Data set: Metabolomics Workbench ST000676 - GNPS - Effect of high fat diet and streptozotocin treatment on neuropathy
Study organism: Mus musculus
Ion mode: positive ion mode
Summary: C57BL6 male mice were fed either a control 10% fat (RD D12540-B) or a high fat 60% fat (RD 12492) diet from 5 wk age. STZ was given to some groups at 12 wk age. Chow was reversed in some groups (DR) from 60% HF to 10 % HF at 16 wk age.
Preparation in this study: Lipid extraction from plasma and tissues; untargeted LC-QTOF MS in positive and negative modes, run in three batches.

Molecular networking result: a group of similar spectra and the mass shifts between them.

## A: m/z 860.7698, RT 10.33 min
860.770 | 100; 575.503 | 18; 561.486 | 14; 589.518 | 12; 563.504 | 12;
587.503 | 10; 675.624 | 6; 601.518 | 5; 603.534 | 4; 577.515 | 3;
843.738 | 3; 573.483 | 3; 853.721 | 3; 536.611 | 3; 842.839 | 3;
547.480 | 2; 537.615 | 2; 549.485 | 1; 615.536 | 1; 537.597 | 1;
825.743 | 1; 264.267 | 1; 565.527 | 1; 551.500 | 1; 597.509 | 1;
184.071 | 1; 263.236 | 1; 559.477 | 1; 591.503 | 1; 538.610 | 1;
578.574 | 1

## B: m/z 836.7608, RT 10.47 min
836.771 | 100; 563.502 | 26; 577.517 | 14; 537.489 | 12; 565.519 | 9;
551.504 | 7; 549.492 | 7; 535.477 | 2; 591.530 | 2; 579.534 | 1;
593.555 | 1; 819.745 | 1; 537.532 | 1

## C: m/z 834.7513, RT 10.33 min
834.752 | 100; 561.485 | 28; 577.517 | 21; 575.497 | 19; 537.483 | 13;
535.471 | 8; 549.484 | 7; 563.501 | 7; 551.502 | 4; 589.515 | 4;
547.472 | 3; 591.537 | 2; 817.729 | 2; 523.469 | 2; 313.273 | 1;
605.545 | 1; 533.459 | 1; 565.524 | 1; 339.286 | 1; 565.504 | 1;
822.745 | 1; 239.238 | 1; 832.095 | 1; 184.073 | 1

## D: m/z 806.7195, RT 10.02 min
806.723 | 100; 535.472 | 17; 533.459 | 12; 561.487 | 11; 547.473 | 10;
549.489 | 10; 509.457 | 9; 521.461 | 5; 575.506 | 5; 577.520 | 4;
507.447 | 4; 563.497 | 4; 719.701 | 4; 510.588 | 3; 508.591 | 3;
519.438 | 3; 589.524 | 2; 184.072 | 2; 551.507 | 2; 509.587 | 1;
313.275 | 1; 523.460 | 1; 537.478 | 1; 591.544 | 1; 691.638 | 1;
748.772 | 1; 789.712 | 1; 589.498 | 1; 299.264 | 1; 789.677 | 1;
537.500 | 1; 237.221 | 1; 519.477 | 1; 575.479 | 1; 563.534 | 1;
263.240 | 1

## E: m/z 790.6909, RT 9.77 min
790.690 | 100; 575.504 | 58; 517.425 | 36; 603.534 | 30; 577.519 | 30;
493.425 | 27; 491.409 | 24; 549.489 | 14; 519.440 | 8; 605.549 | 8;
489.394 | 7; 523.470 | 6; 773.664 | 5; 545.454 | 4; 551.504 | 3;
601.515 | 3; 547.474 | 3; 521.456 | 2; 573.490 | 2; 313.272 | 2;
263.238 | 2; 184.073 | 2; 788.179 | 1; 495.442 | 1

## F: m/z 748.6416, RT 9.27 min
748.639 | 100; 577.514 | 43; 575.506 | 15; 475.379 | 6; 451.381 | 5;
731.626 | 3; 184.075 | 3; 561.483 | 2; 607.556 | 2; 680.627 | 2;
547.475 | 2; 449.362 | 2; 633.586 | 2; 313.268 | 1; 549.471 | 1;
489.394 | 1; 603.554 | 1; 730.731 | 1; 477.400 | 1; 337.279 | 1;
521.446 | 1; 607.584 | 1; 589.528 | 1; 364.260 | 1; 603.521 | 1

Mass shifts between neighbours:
C = E +C3H8 (44.060)
B = C +H2 (2.009)
C = D +C2H4 (28.032)
C = F +C6H14 (86.110)
A = E +C5H10 (70.079)

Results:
C: [M+NH4]+ of TG 49:2, C52H96O6 (rule-based lipid annotation).
E: [M+NH4]+ of TG 46:3, C49H88O6 (rule-based lipid annotation).
B: Fragments: 577.517 C37H69O4+, 565.519 C36H69O4+, 563.502 C36H67O4+, 537.489 C34H65O4+. Ion C52H102NO6+, likely [M+NH4]+ of C52H98O6; structure open. Likely class: Glycerolipids.
D: triacylglycerol; TG 47:2; C50H92O6; [M+NH4]+.
F: Level 3: TG 43:3 | C46H82O6 | [M+NH4]+.
A: [M+NH4]+ of TG 51:3, C54H98O6 (rule-based lipid annotation).
